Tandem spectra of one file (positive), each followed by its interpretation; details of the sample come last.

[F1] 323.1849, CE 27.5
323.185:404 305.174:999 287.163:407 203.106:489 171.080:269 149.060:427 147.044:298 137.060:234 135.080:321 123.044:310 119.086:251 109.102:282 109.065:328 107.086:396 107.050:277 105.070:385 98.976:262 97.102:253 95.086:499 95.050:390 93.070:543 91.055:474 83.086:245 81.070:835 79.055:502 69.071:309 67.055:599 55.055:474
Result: Composition C18H27O5+; not identified further.
Fragment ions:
- 323.185 = C18H27O5+ (precursor)
- 305.174 = C18H25O4+ (H2O lost)
- 203.106 = C13H15O2+
- 171.080 = C12H11O+
- 149.060 = C9H9O2+
- 147.044 = C9H7O2+
- 137.060 = C8H9O2+
- 135.080 = C9H11O+
- 123.044 = C7H7O2+
- 119.086 = C9H11+
- 109.102 = C8H13+
- 109.065 = C7H9O+
- 107.086 = C8H11+
- 107.050 = C7H7O+
- 105.070 = C8H9+
- 97.102 = C7H13+
- 95.086 = C7H11+
- 95.050 = C6H7O+
- 93.070 = C7H9+
- 91.055 = C7H7+
- 83.086 = C6H11+
- 81.070 = C6H9+
- 79.055 = C6H7+
- 69.071 = C5H9+
- 67.055 = C5H7+
- 55.055 = C4H7+

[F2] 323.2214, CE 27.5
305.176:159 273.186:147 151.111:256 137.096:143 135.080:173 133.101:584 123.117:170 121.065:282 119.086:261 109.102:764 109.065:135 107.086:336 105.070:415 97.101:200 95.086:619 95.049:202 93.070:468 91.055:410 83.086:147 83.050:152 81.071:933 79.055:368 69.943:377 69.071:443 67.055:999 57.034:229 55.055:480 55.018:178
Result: Composition C19H31O4+; not identified further.
Fragment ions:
- 273.186 = C18H25O2+ (CH6O2 lost)
- 151.111 = C10H15O+
- 137.096 = C9H13O+
- 135.080 = C9H11O+
- 133.101 = C10H13+
- 123.117 = C9H15+
- 121.065 = C8H9O+
- 119.086 = C9H11+
- 109.102 = C8H13+
- 109.065 = C7H9O+
- 107.086 = C8H11+
- 105.070 = C8H9+
- 97.101 = C7H13+
- 95.086 = C7H11+
- 95.049 = C6H7O+
- 93.070 = C7H9+
- 91.055 = C7H7+
- 83.086 = C6H11+
- 83.050 = C5H7O+
- 81.071 = C6H9+
- 79.055 = C6H7+
- 69.071 = C5H9+
- 67.055 = C5H7+
- 57.034 = C3H5O+
- 55.055 = C4H7+
- 55.018 = C3H3O+

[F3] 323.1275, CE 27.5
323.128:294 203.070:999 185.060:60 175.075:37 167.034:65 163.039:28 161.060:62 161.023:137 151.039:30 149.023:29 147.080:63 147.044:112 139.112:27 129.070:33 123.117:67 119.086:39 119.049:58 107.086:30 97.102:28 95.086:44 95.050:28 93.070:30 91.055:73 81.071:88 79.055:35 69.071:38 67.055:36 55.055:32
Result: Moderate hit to Isobavachromene, CC1(C)C=Cc2c(ccc(C(=O)C=Cc3ccc(O)cc3)c2O)O1; C20H18O4 as [M+H]+. The formula is firmer than the structure. Compound class: Phenylpropanoids and polyketides / Linear 1,3-diarylpropanoids.
Fragment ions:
- 323.128 = C20H19O4+ (precursor)
- 203.070 = C12H11O3+
- 185.060 = C12H9O2+
- 175.075 = C11H11O2+
- 167.034 = C8H7O4+
- 163.039 = C9H7O3+
- 161.060 = C10H9O2+
- 161.023 = C9H5O3+
- 151.039 = C8H7O3+
- 149.023 = C8H5O3+
- 147.080 = C10H11O+
- 147.044 = C9H7O2+
- 129.070 = C10H9+
- 119.086 = C9H11+
- 119.049 = C8H7O+
- 91.055 = C7H7+
- 81.071 = C6H9+
- 79.055 = C6H7+

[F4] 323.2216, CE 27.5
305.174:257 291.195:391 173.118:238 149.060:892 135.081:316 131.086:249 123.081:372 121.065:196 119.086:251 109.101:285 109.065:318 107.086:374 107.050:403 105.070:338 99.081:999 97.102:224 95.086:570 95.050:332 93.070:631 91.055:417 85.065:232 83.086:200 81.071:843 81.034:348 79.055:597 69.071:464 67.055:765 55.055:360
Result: Composition C19H31O4+; not identified further.
Fragment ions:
- 291.195 = C18H27O3+ (CH4O lost)
- 173.118 = C9H17O3+
- 149.060 = C9H9O2+
- 135.081 = C9H11O+
- 131.086 = C10H11+
- 123.081 = C8H11O+
- 121.065 = C8H9O+
- 119.086 = C9H11+
- 109.101 = C8H13+
- 109.065 = C7H9O+
- 107.086 = C8H11+
- 107.050 = C7H7O+
- 105.070 = C8H9+
- 99.081 = C6H11O+
- 97.102 = C7H13+
- 95.086 = C7H11+
- 95.050 = C6H7O+
- 93.070 = C7H9+
- 91.055 = C7H7+
- 85.065 = C5H9O+
- 83.086 = C6H11+
- 81.071 = C6H9+
- 81.034 = C5H5O+
- 79.055 = C6H7+
- 69.071 = C5H9+
- 67.055 = C5H7+
- 55.055 = C4H7+

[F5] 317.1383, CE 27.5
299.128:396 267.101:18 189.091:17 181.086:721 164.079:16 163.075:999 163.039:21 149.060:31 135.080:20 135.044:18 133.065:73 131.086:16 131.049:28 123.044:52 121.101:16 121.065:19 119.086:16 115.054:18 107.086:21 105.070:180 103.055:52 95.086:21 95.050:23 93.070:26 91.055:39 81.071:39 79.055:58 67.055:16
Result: Composition C18H21O5+; not identified further.
Fragment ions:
- 299.128 = C18H19O4+ (H2O lost)
- 181.086 = C10H13O3+
- 163.075 = C10H11O2+
- 133.065 = C9H9O+
- 123.044 = C7H7O2+
- 105.070 = C8H9+
- 103.055 = C8H7+
- 79.055 = C6H7+

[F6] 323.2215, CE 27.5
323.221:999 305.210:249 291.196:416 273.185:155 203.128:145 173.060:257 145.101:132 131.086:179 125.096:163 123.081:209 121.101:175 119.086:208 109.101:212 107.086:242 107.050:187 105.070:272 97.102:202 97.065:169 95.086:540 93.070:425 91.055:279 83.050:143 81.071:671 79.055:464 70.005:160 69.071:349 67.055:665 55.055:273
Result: Composition C19H31O4+; not identified further.
Fragment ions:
- 323.221 = C19H31O4+ (precursor)
- 291.196 = C18H27O3+ (CH4O lost)
- 273.185 = C18H25O2+ (CH6O2 lost)
- 203.128 = C10H19O4+
- 173.060 = C11H9O2+
- 145.101 = C11H13+
- 131.086 = C10H11+
- 125.096 = C8H13O+
- 123.081 = C8H11O+
- 121.101 = C9H13+
- 119.086 = C9H11+
- 109.101 = C8H13+
- 107.086 = C8H11+
- 107.050 = C7H7O+
- 105.070 = C8H9+
- 97.102 = C7H13+
- 97.065 = C6H9O+
- 95.086 = C7H11+
- 93.070 = C7H9+
- 91.055 = C7H7+
- 83.050 = C5H7O+
- 81.071 = C6H9+
- 79.055 = C6H7+
- 69.071 = C5H9+
- 67.055 = C5H7+
- 55.055 = C4H7+

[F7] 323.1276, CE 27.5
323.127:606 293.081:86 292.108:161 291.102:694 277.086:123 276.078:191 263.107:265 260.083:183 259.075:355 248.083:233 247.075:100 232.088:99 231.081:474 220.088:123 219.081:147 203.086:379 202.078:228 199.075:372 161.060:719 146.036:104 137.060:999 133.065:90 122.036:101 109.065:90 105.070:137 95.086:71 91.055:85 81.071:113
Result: Composition C20H19O4+; not identified further.
Fragment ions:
- 323.127 = C20H19O4+ (precursor)
- 293.081 = C18H13O4+ (C2H6 lost)
- 291.102 = C19H15O3+ (CH4O lost)
- 277.086 = C18H13O3+ (C2H6O lost)
- 276.078 = C18H12O3+•
- 263.107 = C18H15O2+ (C2H4O2 lost)
- 260.083 = C18H12O2+•
- 259.075 = C18H11O2+ (C2H8O2 lost)
- 248.083 = C17H12O2+•
- 247.075 = C17H11O2+ (C3H8O2 lost)
- 231.081 = C17H11O+ (C3H8O3 lost)
- 220.088 = C16H12O+•
- 219.081 = C16H11O+
- 203.086 = C16H11+
- 202.078 = C16H10+•
- 199.075 = C13H11O2+
- 161.060 = C10H9O2+
- 146.036 = C9H6O2+•
- 137.060 = C8H9O2+
- 133.065 = C9H9O+
- 122.036 = C7H6O2+•
- 109.065 = C7H9O+
- 105.070 = C8H9+
- 95.086 = C7H11+
- 91.055 = C7H7+
- 81.071 = C6H9+

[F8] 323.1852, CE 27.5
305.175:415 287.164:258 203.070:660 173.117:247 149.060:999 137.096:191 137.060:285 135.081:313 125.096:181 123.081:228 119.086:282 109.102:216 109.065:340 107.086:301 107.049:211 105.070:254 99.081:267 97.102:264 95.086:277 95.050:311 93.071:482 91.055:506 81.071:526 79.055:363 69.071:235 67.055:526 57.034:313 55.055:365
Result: Composition C18H27O5+; not identified further.
Fragment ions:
- 305.175 = C18H25O4+ (H2O lost)
- 287.164 = C18H23O3+ (2 H2O lost)
- 173.117 = C9H17O3+
- 149.060 = C9H9O2+
- 137.096 = C9H13O+
- 137.060 = C8H9O2+
- 135.081 = C9H11O+
- 125.096 = C8H13O+
- 123.081 = C8H11O+
- 119.086 = C9H11+
- 109.102 = C8H13+
- 109.065 = C7H9O+
- 107.086 = C8H11+
- 107.049 = C7H7O+
- 105.070 = C8H9+
- 99.081 = C6H11O+
- 97.102 = C7H13+
- 95.086 = C7H11+
- 95.050 = C6H7O+
- 93.071 = C7H9+
- 91.055 = C7H7+
- 81.071 = C6H9+
- 79.055 = C6H7+
- 69.071 = C5H9+
- 67.055 = C5H7+
- 57.034 = C3H5O+
- 55.055 = C4H7+

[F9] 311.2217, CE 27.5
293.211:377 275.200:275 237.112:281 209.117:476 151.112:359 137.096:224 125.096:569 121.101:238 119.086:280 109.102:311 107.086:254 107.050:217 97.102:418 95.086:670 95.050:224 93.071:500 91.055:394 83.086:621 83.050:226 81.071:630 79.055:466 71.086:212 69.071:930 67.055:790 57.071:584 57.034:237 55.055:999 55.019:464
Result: Composition C18H31O4+; not identified further.
Fragment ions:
- 293.211 = C18H29O3+ (H2O lost)
- 275.200 = C18H27O2+ (2 H2O lost)
- 209.117 = C12H17O3+
- 151.112 = C10H15O+
- 137.096 = C9H13O+
- 125.096 = C8H13O+
- 121.101 = C9H13+
- 119.086 = C9H11+
- 109.102 = C8H13+
- 107.086 = C8H11+
- 107.050 = C7H7O+
- 97.102 = C7H13+
- 95.086 = C7H11+
- 95.050 = C6H7O+
- 93.071 = C7H9+
- 91.055 = C7H7+
- 83.086 = C6H11+
- 83.050 = C5H7O+
- 81.071 = C6H9+
- 79.055 = C6H7+
- 71.086 = C5H11+
- 69.071 = C5H9+
- 67.055 = C5H7+
- 57.071 = C4H9+
- 57.034 = C3H5O+
- 55.055 = C4H7+
- 55.019 = C3H3O+

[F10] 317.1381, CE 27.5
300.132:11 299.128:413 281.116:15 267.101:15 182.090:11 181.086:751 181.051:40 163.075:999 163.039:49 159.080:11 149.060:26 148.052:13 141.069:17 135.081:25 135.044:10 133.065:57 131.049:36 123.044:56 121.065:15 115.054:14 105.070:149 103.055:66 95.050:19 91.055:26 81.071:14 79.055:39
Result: Composition C18H21O5+; not identified further.
Fragment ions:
- 299.128 = C18H19O4+ (H2O lost)
- 181.086 = C10H13O3+
- 163.075 = C10H11O2+
- 163.039 = C9H7O3+
- 133.065 = C9H9O+
- 123.044 = C7H7O2+
- 105.070 = C8H9+
- 103.055 = C8H7+

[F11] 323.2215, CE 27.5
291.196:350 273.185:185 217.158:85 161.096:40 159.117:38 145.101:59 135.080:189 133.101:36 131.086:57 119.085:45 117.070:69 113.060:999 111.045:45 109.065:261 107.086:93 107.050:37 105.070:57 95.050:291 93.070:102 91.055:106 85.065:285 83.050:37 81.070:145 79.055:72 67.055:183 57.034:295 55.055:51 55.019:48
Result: Composition C19H31O4+; not identified further.
Fragment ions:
- 291.196 = C18H27O3+ (CH4O lost)
- 273.185 = C18H25O2+ (CH6O2 lost)
- 217.158 = C15H21O+
- 161.096 = C11H13O+
- 145.101 = C11H13+
- 135.080 = C9H11O+
- 131.086 = C10H11+
- 119.085 = C9H11+
- 117.070 = C9H9+
- 113.060 = C6H9O2+
- 111.045 = C6H7O2+
- 109.065 = C7H9O+
- 107.086 = C8H11+
- 105.070 = C8H9+
- 95.050 = C6H7O+
- 93.070 = C7H9+
- 91.055 = C7H7+
- 85.065 = C5H9O+
- 81.070 = C6H9+
- 79.055 = C6H7+
- 67.055 = C5H7+
- 57.034 = C3H5O+
- 55.055 = C4H7+
- 55.019 = C3H3O+

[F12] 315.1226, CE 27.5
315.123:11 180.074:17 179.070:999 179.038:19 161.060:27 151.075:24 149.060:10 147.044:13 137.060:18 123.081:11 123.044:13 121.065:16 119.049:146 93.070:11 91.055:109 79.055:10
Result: Composition C18H19O5+; not identified further.
Fragment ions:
- 315.123 = C18H19O5+ (precursor)
- 179.070 = C10H11O3+
- 119.049 = C8H7O+
- 91.055 = C7H7+

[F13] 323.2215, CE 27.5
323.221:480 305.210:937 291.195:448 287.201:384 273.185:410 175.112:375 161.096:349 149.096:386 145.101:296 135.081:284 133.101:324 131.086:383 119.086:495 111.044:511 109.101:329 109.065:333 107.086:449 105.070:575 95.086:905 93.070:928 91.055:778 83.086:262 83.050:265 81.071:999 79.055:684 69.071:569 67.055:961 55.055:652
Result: Composition C19H31O4+; not identified further.
Fragment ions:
- 323.221 = C19H31O4+ (precursor)
- 291.195 = C18H27O3+ (CH4O lost)
- 287.201 = C19H27O2+ (2 H2O lost)
- 273.185 = C18H25O2+ (CH6O2 lost)
- 175.112 = C12H15O+
- 161.096 = C11H13O+
- 149.096 = C10H13O+
- 145.101 = C11H13+
- 135.081 = C9H11O+
- 133.101 = C10H13+
- 131.086 = C10H11+
- 119.086 = C9H11+
- 111.044 = C6H7O2+
- 109.101 = C8H13+
- 109.065 = C7H9O+
- 107.086 = C8H11+
- 105.070 = C8H9+
- 95.086 = C7H11+
- 93.070 = C7H9+
- 91.055 = C7H7+
- 83.086 = C6H11+
- 83.050 = C5H7O+
- 81.071 = C6H9+
- 79.055 = C6H7+
- 69.071 = C5H9+
- 67.055 = C5H7+
- 55.055 = C4H7+

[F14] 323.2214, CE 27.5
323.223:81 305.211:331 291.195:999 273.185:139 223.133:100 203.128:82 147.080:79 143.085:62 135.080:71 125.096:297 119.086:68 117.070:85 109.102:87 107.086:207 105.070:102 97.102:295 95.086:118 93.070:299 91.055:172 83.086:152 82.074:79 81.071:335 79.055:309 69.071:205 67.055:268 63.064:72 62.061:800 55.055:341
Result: Composition C19H31O4+; not identified further.
Fragment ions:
- 323.223 = C19H31O4+ (precursor)
- 305.211 = C19H29O3+ (H2O lost)
- 291.195 = C18H27O3+ (CH4O lost)
- 273.185 = C18H25O2+ (CH6O2 lost)
- 223.133 = C13H19O3+
- 203.128 = C10H19O4+
- 143.085 = C11H11+
- 135.080 = C9H11O+
- 125.096 = C8H13O+
- 119.086 = C9H11+
- 117.070 = C9H9+
- 109.102 = C8H13+
- 107.086 = C8H11+
- 105.070 = C8H9+
- 97.102 = C7H13+
- 95.086 = C7H11+
- 93.070 = C7H9+
- 91.055 = C7H7+
- 83.086 = C6H11+
- 81.071 = C6H9+
- 79.055 = C6H7+
- 69.071 = C5H9+
- 67.055 = C5H7+
- 55.055 = C4H7+

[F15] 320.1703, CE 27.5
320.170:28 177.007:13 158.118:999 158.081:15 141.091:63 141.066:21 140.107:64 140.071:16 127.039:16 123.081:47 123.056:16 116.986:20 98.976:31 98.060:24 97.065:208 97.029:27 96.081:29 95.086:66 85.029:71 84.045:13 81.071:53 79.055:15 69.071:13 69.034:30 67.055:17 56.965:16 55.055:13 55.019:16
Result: C14H26NO7+; most likely C14H25NO7 as [M+H]+. No structure assigned.
Ranked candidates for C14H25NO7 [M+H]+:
- CC(CC1CCCC(=O)N1)OC1OC(CO)C(O)C(O)C1O (in silico) (0.20)
- something else (0.80)
Fragment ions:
- 320.170 = C14H26NO7+ (precursor)
- 158.118 = C8H16NO2+
- 141.091 = C8H13O2+
- 140.107 = C8H14NO+
- 123.081 = C8H11O+
- 97.065 = C6H9O+
- 95.086 = C7H11+
- 85.029 = C4H5O2+
- 81.071 = C6H9+

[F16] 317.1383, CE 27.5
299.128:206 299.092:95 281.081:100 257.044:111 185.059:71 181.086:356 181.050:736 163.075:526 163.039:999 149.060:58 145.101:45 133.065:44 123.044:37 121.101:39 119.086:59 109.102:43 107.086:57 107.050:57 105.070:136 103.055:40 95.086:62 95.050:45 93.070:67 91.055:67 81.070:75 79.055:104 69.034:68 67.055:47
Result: Composition C18H21O5+; not identified further.
Fragment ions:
- 299.128 = C18H19O4+ (H2O lost)
- 185.059 = C12H9O2+
- 181.086 = C10H13O3+
- 181.050 = C9H9O4+
- 163.075 = C10H11O2+
- 163.039 = C9H7O3+
- 149.060 = C9H9O2+
- 145.101 = C11H13+
- 133.065 = C9H9O+
- 119.086 = C9H11+
- 109.102 = C8H13+
- 107.086 = C8H11+
- 107.050 = C7H7O+
- 105.070 = C8H9+
- 103.055 = C8H7+
- 95.086 = C7H11+
- 95.050 = C6H7O+
- 93.070 = C7H9+
- 91.055 = C7H7+
- 81.070 = C6H9+
- 79.055 = C6H7+
- 69.034 = C4H5O+
- 67.055 = C5H7+

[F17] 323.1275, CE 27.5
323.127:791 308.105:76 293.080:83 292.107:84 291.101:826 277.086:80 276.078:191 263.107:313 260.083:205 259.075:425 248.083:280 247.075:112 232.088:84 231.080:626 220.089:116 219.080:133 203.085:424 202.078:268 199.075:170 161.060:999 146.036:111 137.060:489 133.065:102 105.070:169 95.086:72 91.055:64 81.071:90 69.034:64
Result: Composition C20H19O4+; not identified further.
Fragment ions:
- 323.127 = C20H19O4+ (precursor)
- 291.101 = C19H15O3+ (CH4O lost)
- 277.086 = C18H13O3+ (C2H6O lost)
- 276.078 = C18H12O3+•
- 263.107 = C18H15O2+ (C2H4O2 lost)
- 260.083 = C18H12O2+•
- 259.075 = C18H11O2+ (C2H8O2 lost)
- 248.083 = C17H12O2+•
- 247.075 = C17H11O2+ (C3H8O2 lost)
- 231.080 = C17H11O+ (C3H8O3 lost)
- 220.089 = C16H12O+•
- 219.080 = C16H11O+
- 203.085 = C16H11+
- 202.078 = C16H10+•
- 199.075 = C13H11O2+
- 161.060 = C10H9O2+
- 146.036 = C9H6O2+•
- 137.060 = C8H9O2+
- 133.065 = C9H9O+
- 105.070 = C8H9+
- 95.086 = C7H11+
- 91.055 = C7H7+
- 81.071 = C6H9+
- 69.034 = C4H5O+

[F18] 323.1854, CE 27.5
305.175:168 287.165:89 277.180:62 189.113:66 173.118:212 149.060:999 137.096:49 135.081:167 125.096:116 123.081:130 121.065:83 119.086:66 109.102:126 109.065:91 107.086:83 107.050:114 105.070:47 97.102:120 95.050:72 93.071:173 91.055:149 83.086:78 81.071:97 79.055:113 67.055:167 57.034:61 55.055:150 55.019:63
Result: Composition C18H27O5+; not identified further.
Fragment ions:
- 305.175 = C18H25O4+ (H2O lost)
- 287.165 = C18H23O3+ (2 H2O lost)
- 277.180 = C17H25O3+ (CH2O2 lost)
- 189.113 = C9H17O4+
- 173.118 = C9H17O3+
- 149.060 = C9H9O2+
- 137.096 = C9H13O+
- 135.081 = C9H11O+
- 125.096 = C8H13O+
- 123.081 = C8H11O+
- 121.065 = C8H9O+
- 119.086 = C9H11+
- 109.102 = C8H13+
- 109.065 = C7H9O+
- 107.086 = C8H11+
- 107.050 = C7H7O+
- 105.070 = C8H9+
- 97.102 = C7H13+
- 95.050 = C6H7O+
- 93.071 = C7H9+
- 91.055 = C7H7+
- 83.086 = C6H11+
- 81.071 = C6H9+
- 79.055 = C6H7+
- 67.055 = C5H7+
- 57.034 = C3H5O+
- 55.055 = C4H7+
- 55.019 = C3H3O+

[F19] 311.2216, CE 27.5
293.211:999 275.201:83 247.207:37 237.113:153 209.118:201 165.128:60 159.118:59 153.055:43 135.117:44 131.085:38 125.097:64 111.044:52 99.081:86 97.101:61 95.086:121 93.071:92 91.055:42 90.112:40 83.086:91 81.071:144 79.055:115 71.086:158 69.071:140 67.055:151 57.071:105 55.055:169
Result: Composition C18H31O4+; not identified further.
Fragment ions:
- 293.211 = C18H29O3+ (H2O lost)
- 275.201 = C18H27O2+ (2 H2O lost)
- 209.118 = C12H17O3+
- 165.128 = C11H17O+
- 153.055 = C8H9O3+
- 135.117 = C10H15+
- 125.097 = C8H13O+
- 111.044 = C6H7O2+
- 99.081 = C6H11O+
- 97.101 = C7H13+
- 95.086 = C7H11+
- 93.071 = C7H9+
- 91.055 = C7H7+
- 83.086 = C6H11+
- 81.071 = C6H9+
- 79.055 = C6H7+
- 71.086 = C5H11+
- 69.071 = C5H9+
- 67.055 = C5H7+
- 57.071 = C4H9+
- 55.055 = C4H7+

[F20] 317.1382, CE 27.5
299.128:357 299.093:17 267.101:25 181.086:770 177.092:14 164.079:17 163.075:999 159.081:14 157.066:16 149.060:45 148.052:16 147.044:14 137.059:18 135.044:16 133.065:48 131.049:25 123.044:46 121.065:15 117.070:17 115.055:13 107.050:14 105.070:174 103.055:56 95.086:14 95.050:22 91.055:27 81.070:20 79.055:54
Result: Composition C18H21O5+; not identified further.
Fragment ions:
- 299.128 = C18H19O4+ (H2O lost)
- 181.086 = C10H13O3+
- 163.075 = C10H11O2+
- 149.060 = C9H9O2+
- 133.065 = C9H9O+
- 123.044 = C7H7O2+
- 105.070 = C8H9+
- 103.055 = C8H7+
- 79.055 = C6H7+

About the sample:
Species named by the depositors: Morus alba
MS platform: Q Exactive
Dataset: Reference metabolome of Morus alba, several tissues, redundant spectra removed
